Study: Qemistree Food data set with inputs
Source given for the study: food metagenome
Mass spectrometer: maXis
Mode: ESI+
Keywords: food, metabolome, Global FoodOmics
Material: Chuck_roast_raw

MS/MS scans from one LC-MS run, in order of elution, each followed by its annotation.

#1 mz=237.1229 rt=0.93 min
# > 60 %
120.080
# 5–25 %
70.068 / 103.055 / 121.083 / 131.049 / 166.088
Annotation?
C12H17N2O3+; most likely C12H16N2O3 as [M+H]+. No structure assigned.
Structure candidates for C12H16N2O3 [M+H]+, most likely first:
  2-(ethylcarbamoylamino)-3-phenylpropanoic acid, CCNC(=O)NC(Cc1ccccc1)C(=O)O: 0.14
  Ala-phe, CC(N)C(=O)NC(Cc1ccccc1)C(=O)O: 0.11
  beta-Ala-Phe, NCCC(=O)NC(Cc1ccccc1)C(=O)O: 0.05
  none of these: 0.70
Annotated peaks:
  131.049 = C9H7O+ loss of C3H10N2O2
  120.080 = C8H10N+ loss of C4H7NO3
  103.055 = C8H7+ loss of C4H10N2O3

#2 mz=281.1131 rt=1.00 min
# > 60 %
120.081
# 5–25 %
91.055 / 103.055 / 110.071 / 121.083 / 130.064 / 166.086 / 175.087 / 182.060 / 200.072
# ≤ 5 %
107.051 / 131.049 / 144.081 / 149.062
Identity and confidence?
Level 2: Asp-Phe | C13H16N2O5 | [M+H]+ | C(=O)(O)C(Cc1ccccc1)N=C(O)C(N)CC(=O)O.
Annotated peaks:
  182.060 = C12H8NO+ loss of CH9NO4
  175.087 = C10H11N2O+ loss of C3H6O4
  166.086 = C9H12NO2+ loss of C4H5NO3
  144.081 = C10H10N+ loss of C3H7NO5
  131.049 = C9H7O+ loss of C4H10N2O4
  130.064 = C9H8N+ loss of C4H9NO5
  120.081 = C8H10N+ phenylalanine immonium
  107.051 = C7H7O+ loss of C6H10N2O4
  103.055 = C8H7+ loss of C5H10N2O5
  91.055 = C7H7+ benzyl/tropylium

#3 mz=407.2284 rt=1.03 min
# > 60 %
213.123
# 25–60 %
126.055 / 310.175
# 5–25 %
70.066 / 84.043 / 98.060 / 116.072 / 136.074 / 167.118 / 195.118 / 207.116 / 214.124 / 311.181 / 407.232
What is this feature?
C20H31N4O5+; most likely C20H30N4O5 as [M+H]+. No structure assigned.
Structure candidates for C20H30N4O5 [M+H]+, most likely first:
  O=C(O)C1CCCN1C(=O)C1CCCN1C(=O)C1CCCN1C(=O)C1CCCN1 (in silico): 0.22
  O=C(OC(=O)C1CCCN1C(=O)C1CCCN1)C1CCCN1C(=O)C1CCCN1: 0.04
  none of these: 0.74
Annotated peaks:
  310.175 = C15H24N3O4+ loss of C5H7NO
  213.123 = C10H17N2O3+ loss of C10H14N2O2
  207.116 = C16H15+
  195.118 = C15H15+
  167.118 = C9H15N2O+
  136.074 = C8H10NO+
  126.055 = C6H8NO2+
  116.072 = C5H10NO2+
  98.060 = C5H8NO+
  70.066 = C4H8N+

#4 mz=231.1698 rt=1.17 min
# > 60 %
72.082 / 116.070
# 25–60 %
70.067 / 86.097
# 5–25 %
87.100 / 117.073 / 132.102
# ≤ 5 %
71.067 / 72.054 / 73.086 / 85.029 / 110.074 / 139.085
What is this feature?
C11H23N2O3+; most likely C11H22N2O3 as [M+H]+. No structure assigned.
Annotated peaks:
  132.102 = C6H14NO2+ loss of C5H9NO
  116.070 = C5H10NO2+ loss of C6H13NO
  86.097 = C5H12N+ loss of C6H11NO3
  85.029 = C4H5O2+ loss of C7H18N2O
  72.082 = C4H10N+ loss of C7H13NO3
  70.067 = C4H8N+ loss of C7H15NO3

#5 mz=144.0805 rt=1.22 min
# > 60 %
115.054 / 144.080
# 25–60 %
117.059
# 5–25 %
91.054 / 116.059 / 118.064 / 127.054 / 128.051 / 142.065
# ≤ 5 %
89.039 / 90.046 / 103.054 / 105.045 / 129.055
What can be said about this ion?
The ion is C10H10N+.
Annotated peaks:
  144.080 = precursor
  127.054 = C10H7+ loss of NH3
  115.054 = C9H7+ loss of CH3N
  103.054 = C8H7+ loss of C2H3N
  91.054 = C7H7+ loss of C3H3N
  89.039 = C7H5+ loss of C3H5N

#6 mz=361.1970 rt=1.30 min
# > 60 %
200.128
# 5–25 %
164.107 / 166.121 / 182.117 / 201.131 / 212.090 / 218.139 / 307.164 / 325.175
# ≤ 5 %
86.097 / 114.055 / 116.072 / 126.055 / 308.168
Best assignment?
The ion is C16H29N2O7+.
Annotated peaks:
  325.175 = C16H25N2O5+ loss of 2 H2O
  307.164 = C16H23N2O4+ loss of 3 H2O
  218.139 = C10H20NO4+ loss of C6H9NO3
  212.090 = C10H14NO4+ loss of C6H15NO3
  200.128 = C10H18NO3+ loss of C6H11NO4
  182.117 = C10H16NO2+ loss of C6H13NO5
  166.121 = C10H16NO+ loss of C6H13NO6
  164.107 = C10H14NO+ loss of C6H15NO6
  116.072 = C5H10NO2+

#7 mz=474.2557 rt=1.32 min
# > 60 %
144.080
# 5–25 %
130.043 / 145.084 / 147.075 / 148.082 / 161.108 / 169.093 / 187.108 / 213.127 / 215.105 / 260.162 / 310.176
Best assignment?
No confident match or formula.

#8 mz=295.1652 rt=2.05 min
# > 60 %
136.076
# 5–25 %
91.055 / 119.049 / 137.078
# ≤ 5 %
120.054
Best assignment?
[M+H]+ of C15H22N2O4: H-Tyr-Leu-OH, CC(C)CC(NC(=O)C(N)Cc1ccc(O)cc1)C(=O)O, or an isomer much like it.
Structure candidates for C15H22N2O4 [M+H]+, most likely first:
  H-Tyr-Leu-OH, CC(C)CC(NC(=O)C(N)Cc1ccc(O)cc1)C(=O)O: 0.41
  H-Tyr-Ile-OH, CCC(C)C(NC(=O)C(N)Cc1ccc(O)cc1)C(=O)O: 0.09
  none of these: 0.50
Annotated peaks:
  136.076 = C8H10NO+ loss of C7H13NO3
  119.049 = C8H7O+ loss of C7H16N2O3
  91.055 = C7H7+

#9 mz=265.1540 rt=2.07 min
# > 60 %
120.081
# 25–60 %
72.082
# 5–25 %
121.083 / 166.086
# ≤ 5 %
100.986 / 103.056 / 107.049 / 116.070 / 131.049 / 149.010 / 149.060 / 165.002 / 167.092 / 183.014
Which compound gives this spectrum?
The ion is C14H21N2O3+.
Annotated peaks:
  166.086 = C9H12NO2+ loss of C5H9NO
  120.081 = C8H10N+ loss of C6H11NO3
  116.070 = C5H10NO2+ loss of C9H11NO
  72.082 = C4H10N+ loss of C10H11NO3

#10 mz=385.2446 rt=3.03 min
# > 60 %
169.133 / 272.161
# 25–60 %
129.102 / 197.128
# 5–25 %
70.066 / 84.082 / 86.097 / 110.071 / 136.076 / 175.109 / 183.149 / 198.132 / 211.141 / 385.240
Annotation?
C18H33N4O5+; most likely C18H32N4O5 as [M+H]+. No structure assigned.
Structure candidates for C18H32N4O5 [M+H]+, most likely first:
  CCC(C)C(N)C(=O)N1CCCC1C(=O)NC(C(=O)NCC(=O)O)C(C)C (in silico): 0.07
  CC(C)CC(N)C(=O)N1CCCC1C(=O)NC(C(=O)NCC(=O)O)C(C)C (in silico): 0.04
  none of these: 0.89
Annotated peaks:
  385.240 = precursor
  197.128 = C10H17N2O2+ loss of C8H16N2O3
  183.149 = C10H19N2O+
  175.109 = C7H15N2O3+
  169.133 = C9H17N2O+
  136.076 = C8H10NO+
  129.102 = C6H13N2O+
  110.071 = C5H8N3+
  86.097 = C5H12N+
  84.082 = C5H10N+
  70.066 = C4H8N+

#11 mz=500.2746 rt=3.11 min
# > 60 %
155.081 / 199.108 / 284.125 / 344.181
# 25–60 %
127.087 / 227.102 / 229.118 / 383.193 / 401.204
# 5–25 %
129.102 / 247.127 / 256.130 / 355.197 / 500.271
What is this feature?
C22H38N5O8+; most likely C22H37N5O8 as [M+H]+. No structure assigned. Likely class: Polypeptides.
Structure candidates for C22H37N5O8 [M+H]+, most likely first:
  CC(C)C(N)C(=O)NCC(=O)N1CCCC1C(=O)NC(CCC(=O)O)C(=O)NC(C(=O)O)C(C)C (in silico): 0.18
  none of these: 0.82
Annotated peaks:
  500.271 = precursor
  401.204 = C17H29N4O7+ loss of C5H9NO
  383.193 = C17H27N4O6+ loss of C5H11NO2
  284.125 = C12H18N3O5+
  247.127 = C10H19N2O5+
  229.118 = C10H17N2O4+
  227.102 = C10H15N2O4+
  199.108 = C9H15N2O3+
  155.081 = C7H11N2O2+
  129.102 = C6H13N2O+
  127.087 = C6H11N2O+

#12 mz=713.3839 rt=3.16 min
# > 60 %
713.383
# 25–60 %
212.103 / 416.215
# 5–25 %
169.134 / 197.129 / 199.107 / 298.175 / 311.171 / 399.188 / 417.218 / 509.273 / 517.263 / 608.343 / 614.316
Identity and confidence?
C31H53N8O11+; most likely C31H52N8O11 as [M+H]+. No structure assigned.
Structure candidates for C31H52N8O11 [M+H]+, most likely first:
  CC(C)C(N)C(=O)N1CCCC1C(=O)NC(C(=O)N1CCCC1C(=O)NC(CC(N)=O)C(=O)NC(C(=O)NC(CO)C(=O)O)C(C)C)C(C)O (in silico): 0.15
  none of these: 0.85
Annotated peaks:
  713.383 = precursor
  614.316 = C26H44N7O10+ loss of C5H9NO
  212.103 = C9H14N3O3+
  199.107 = C9H15N2O3+
  197.129 = C10H17N2O2+
  169.134 = C9H17N2O+

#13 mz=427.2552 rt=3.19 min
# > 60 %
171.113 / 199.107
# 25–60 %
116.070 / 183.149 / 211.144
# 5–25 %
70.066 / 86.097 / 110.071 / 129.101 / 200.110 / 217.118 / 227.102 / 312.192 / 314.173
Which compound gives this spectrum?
C20H35N4O6+; most likely C20H34N4O6 as [M+H]+. No structure assigned. Likely class: Polypeptides.
Structure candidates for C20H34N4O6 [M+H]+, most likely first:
  CCC(C)C(NC(=O)C1CCCN1C(=O)C(N)C(C)O)C(=O)N1CCCC1C(=O)O (in silico): 0.07
  CC(C)CC(NC(=O)C1CCCN1C(=O)C(N)C(C)O)C(=O)N1CCCC1C(=O)O (in silico): 0.06
  none of these: 0.87
Annotated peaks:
  312.192 = C15H26N3O4+ loss of C5H9NO2
  227.102 = C10H15N2O4+
  217.118 = C9H17N2O4+
  211.144 = C11H19N2O2+
  199.107 = C9H15N2O3+
  183.149 = C10H19N2O+
  171.113 = C8H15N2O2+
  129.101 = C6H13N2O+
  116.070 = C5H10NO2+
  110.071 = C5H8N3+
  86.097 = C5H12N+
  70.066 = C4H8N+

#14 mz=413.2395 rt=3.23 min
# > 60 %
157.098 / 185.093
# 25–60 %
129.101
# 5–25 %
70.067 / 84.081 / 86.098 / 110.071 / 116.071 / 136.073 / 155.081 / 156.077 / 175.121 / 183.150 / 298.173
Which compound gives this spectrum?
C19H33N4O6+; most likely C19H32N4O6 as [M+H]+. No structure assigned. Likely class: Polypeptides.
Structure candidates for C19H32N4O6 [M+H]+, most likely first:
  CC(C)CC(NC(=O)C1CCCN1C(=O)C(N)CO)C(=O)N1CCCC1C(=O)O (in silico): 0.08
  CCC(C)C(NC(=O)C1CCCN1C(=O)C(N)CO)C(=O)N1CCCC1C(=O)O (in silico): 0.08
  none of these: 0.84
Annotated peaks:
  298.173 = C14H24N3O4+ loss of C5H9NO2
  185.093 = C8H13N2O3+
  183.150 = C10H19N2O+
  175.121 = C11H15N2+
  157.098 = C7H13N2O2+
  156.077 = C6H10N3O2+
  155.081 = C7H11N2O2+
  129.101 = C6H13N2O+
  116.071 = C5H10NO2+
  110.071 = C5H8N3+
  84.081 = C5H10N+

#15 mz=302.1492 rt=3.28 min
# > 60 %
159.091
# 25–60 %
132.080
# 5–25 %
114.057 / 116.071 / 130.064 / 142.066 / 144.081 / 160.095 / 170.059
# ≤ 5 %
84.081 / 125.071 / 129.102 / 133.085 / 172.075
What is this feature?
C16H19N3O3, [M+H]+: trp-pro or an isomer (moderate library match). NC(Cc1c[nH]c2ccccc12)C(=O)N1CCCC1C(=O)O.
Annotated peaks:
  170.059 = C11H8NO+ loss of C5H12N2O2
  159.091 = C10H11N2+ loss of C6H9NO3
  144.081 = C10H10N+ loss of C6H10N2O3
  132.080 = C9H10N+ loss of C7H10N2O3

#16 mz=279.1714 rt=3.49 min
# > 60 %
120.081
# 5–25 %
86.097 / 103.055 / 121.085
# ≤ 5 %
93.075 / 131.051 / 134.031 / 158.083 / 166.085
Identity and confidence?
[M+H]+ of C15H22N2O3: H-Ile-Phe, CCC(C)C(N)C(=O)NC(Cc1ccccc1)C(=O)O, or an isomer much like it.
Structure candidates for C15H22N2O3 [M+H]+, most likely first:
  H-Phe-Leu-OH, CC(C)CC(NC(=O)C(N)Cc1ccccc1)C(=O)O: 0.13
  H-Ile-Phe, CCC(C)C(N)C(=O)NC(Cc1ccccc1)C(=O)O: 0.04
  Phenylalanylisoleucine, CCC(C)C(NC(=O)C(N)Cc1ccccc1)C(=O)O: 0.04
  none of these: 0.79
Annotated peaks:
  120.081 = C8H10N+ loss of C7H13NO3
  103.055 = C8H7+ loss of C7H16N2O3
  86.097 = C5H12N+ loss of C10H11NO3

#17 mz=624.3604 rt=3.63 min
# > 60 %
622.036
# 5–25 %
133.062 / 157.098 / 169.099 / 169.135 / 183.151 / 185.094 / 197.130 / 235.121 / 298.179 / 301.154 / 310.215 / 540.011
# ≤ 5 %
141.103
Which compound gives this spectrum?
Unknown.

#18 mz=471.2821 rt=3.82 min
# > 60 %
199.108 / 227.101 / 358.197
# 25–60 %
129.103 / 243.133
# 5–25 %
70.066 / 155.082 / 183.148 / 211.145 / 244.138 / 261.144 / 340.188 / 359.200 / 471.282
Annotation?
C22H39N4O7+; most likely C22H38N4O7 as [M+H]+. No structure assigned.
Annotated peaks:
  471.282 = precursor
  261.144 = C11H21N2O5+
  243.133 = C11H19N2O4+
  227.101 = C10H15N2O4+
  199.108 = C9H15N2O3+
  183.148 = C10H19N2O+
  155.082 = C7H11N2O2+
  129.103 = C6H13N2O+
  70.066 = C4H8N+

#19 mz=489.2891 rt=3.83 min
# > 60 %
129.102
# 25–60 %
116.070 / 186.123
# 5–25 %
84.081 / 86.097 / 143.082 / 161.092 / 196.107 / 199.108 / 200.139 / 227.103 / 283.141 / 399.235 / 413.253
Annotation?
The ion is C22H41N4O8+. Another ion of the same compound would help confirm this.
Annotated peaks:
  200.139 = C9H18N3O2+
  199.108 = C9H15N2O3+
  196.107 = C9H14N3O2+
  186.123 = C8H16N3O2+
  161.092 = C6H13N2O3+
  143.082 = C6H11N2O2+
  129.102 = C6H13N2O+
  116.070 = C5H10NO2+
  86.097 = C5H12N+
  84.081 = C5H10N+

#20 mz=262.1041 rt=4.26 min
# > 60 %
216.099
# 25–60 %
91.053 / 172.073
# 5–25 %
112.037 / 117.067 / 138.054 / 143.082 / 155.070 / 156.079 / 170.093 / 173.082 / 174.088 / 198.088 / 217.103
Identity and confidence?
C14H16NO4+; most likely C14H15NO4 as [M+H]+. No structure assigned.
Annotated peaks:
  216.099 = C13H14NO2+ loss of CH2O2
  173.082 = C8H13O4+ loss of C6H3N
  172.073 = C11H10NO+ loss of C3H6O3
  156.079 = C11H10N+ loss of C3H6O4
  155.070 = C8H11O3+ loss of C6H5NO
  138.054 = C7H8NO2+ loss of C7H8O2
  112.037 = C5H6NO2+ loss of C9H10O2
  91.053 = C7H7+ loss of C7H9NO4

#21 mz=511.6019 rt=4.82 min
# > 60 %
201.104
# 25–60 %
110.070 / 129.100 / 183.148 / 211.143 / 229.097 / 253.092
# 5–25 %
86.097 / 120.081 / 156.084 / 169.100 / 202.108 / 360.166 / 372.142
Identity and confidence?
No annotation.

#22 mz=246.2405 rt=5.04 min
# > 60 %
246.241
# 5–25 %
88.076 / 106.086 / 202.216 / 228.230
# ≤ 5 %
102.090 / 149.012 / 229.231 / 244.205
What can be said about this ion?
The ion is C14H32NO2+.
Annotated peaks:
  246.241 = precursor
  228.230 = C14H30NO+ loss of H2O
  202.216 = C12H28NO+ loss of C2H4O

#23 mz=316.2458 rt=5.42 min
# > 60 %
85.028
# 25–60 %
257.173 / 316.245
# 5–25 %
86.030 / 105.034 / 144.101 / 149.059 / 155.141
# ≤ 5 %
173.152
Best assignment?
[M+H]+ of CAR 10:0, C17H33NO4 (rule-based lipid annotation).
Annotated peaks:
  316.245 = precursor
  257.173 = C14H25O4+ loss of C3H9N
  173.152 = C10H21O2+ loss of C7H13NO2
  155.141 = C10H19O+ loss of C7H15NO3
  149.059 = C9H9O2+ loss of C8H25NO2
  144.101 = C7H14NO2+ loss of C10H20O2
  105.034 = C7H5O+
  85.028 = C4H5O2+

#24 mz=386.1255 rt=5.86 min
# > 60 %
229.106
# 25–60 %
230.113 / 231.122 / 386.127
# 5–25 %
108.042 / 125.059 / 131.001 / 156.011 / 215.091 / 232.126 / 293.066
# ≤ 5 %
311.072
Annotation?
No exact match. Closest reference: Sulfapyrazole, Cc1cc(NS(=O)(=O)c2ccc(N)cc2)n(-c2ccccc2)n1 ([M+H]+ 329.1067), shifted by +57.0215 (+C2H3NO). Ion C18H20N5O3S+, neutral C18H19N5O3S. The link is tentative.
Annotated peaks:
  386.127 = precursor
  293.066 = C15H9N4O3+ loss of C3H11NS
  231.122 = C12H15N4O+ loss of C6H5NO2S
  229.106 = C12H13N4O+ loss of C6H7NO2S
  215.091 = C11H11N4O+ loss of C7H9NO2S
  156.011 = C6H6NO2S+

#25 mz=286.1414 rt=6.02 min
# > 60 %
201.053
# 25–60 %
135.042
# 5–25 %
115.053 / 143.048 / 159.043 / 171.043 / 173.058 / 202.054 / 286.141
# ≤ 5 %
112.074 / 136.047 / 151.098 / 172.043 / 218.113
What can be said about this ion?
Piperine, C17H19NO3, [M+H]+, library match (level 2). SMILES O=C(C=CC=Cc1ccc2c(c1)OCO2)N1CCCCC1.
Annotated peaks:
  286.141 = precursor
  201.053 = C12H9O3+ (*C(=O)C=CC=Cc1ccc2c(c1)OCO2)
  173.058 = C11H9O2+ (*C=CC=Cc1ccc2c(c1)OCO2)
  171.043 = C11H7O2+ loss of C6H13NO
  159.043 = C10H7O2+ loss of C7H13NO
  143.048 = C10H7O+ loss of C7H13NO2
  135.042 = C8H7O2+ loss of C9H13NO
  115.053 = C9H7+ loss of C8H13NO3
  112.074 = C6H10NO+ (*C(=O)N1CCCCC1)

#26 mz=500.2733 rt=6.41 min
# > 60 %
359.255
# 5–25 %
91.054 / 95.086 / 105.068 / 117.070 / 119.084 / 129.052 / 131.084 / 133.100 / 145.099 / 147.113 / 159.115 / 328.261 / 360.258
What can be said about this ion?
LPE 20:5, C25H42NO7P, [M+H]+; lysophosphatidylethanolamine by its class-specific fragments.
Annotated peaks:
  359.255 = C23H35O3+ loss of C2H8NO4P
  328.261 = C22H34NO+ loss of C3H9O6P
  159.115 = C12H15+
  145.099 = C11H13+
  133.100 = C10H13+
  131.084 = C10H11+
  119.084 = C9H11+
  117.070 = C9H9+
  105.068 = C8H9+
  95.086 = C7H11+
  91.054 = C7H7+

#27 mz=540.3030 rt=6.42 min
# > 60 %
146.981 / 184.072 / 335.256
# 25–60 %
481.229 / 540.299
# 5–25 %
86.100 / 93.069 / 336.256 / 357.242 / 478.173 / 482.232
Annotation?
The ion is C26H48NNaO7P+.
Annotated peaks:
  540.299 = precursor
  481.229 = C23H39NaO7P+ loss of C3H9N
  146.981 = C2H5NaO4P+
  93.069 = C7H9+

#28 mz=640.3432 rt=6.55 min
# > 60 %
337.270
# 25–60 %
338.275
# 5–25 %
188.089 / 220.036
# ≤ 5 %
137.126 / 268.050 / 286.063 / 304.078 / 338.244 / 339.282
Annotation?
The ion is C29H55NO12P+. Likely class: Glycerophospholipids.
Annotated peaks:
  337.270 = C21H37O3+

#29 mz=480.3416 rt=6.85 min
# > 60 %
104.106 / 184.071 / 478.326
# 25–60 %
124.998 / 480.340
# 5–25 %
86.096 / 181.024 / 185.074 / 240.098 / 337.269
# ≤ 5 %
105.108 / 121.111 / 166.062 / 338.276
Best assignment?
C24H51NO6P+; most likely C24H50NO6P as [M+H]+. No structure assigned.
Annotated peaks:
  480.340 = precursor
  337.269 = C21H37O3+ loss of C3H14NO3P
  240.098 = C8H19NO5P+
  184.071 = C5H15NO4P+
  181.024 = C5H10O5P+
  166.062 = C5H13NO3P+
  124.998 = C2H6O4P+
  104.106 = C5H14NO+
  86.096 = C5H12N+

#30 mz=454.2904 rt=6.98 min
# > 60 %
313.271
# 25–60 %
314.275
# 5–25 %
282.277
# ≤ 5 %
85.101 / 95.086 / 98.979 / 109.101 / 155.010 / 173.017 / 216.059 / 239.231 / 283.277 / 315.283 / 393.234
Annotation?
Level 3: LPE 16:0 | C21H44NO7P | [M+H]+. Branching and the place of the chain on the backbone are not determined.
Annotated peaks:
  313.271 = C19H37O3+ loss of C2H8NO4P
  282.277 = C18H36NO+ loss of C3H9O6P

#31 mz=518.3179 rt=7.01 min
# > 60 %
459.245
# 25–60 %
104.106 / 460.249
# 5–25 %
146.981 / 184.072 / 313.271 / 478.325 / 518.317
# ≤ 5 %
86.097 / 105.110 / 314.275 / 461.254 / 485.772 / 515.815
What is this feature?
[M+Na]+ of C24H50NO7P. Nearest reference: LPC 16:0; the fit is partial. The spectrum gives chain length, not branching or attachment site.
Annotated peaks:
  518.317 = precursor
  459.245 = C21H41NaO7P+ loss of C3H9N
  313.271 = C19H37O3+
  146.981 = C2H5NaO4P+
  104.106 = C5H14NO+
  86.097 = C5H12N+

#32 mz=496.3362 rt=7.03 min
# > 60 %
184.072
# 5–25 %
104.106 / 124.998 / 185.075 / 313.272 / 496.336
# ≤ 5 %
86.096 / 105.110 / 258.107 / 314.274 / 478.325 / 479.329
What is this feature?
lysophosphatidylcholine; LPC 16:0; C24H50NO7P; [M+H]+.
Annotated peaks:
  496.336 = precursor
  313.272 = C19H37O3+ loss of C5H14NO4P
  184.072 = C5H15NO4P+
  124.998 = C2H6O4P+
  104.106 = C5H14NO+
  86.096 = C5H12N+

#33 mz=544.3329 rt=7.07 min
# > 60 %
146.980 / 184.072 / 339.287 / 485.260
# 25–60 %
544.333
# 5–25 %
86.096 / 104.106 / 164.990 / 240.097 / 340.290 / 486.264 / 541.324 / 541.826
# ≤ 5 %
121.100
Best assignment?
C26H52NNaO7P+; most likely C26H52NO7P as [M+Na]+. No structure assigned.
Annotated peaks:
  485.260 = C23H43NaO7P+ loss of C3H9N
  164.990 = C2H7NaO5P+
  146.980 = C2H5NaO4P+
  104.106 = C5H14NO+
  86.096 = C5H12N+
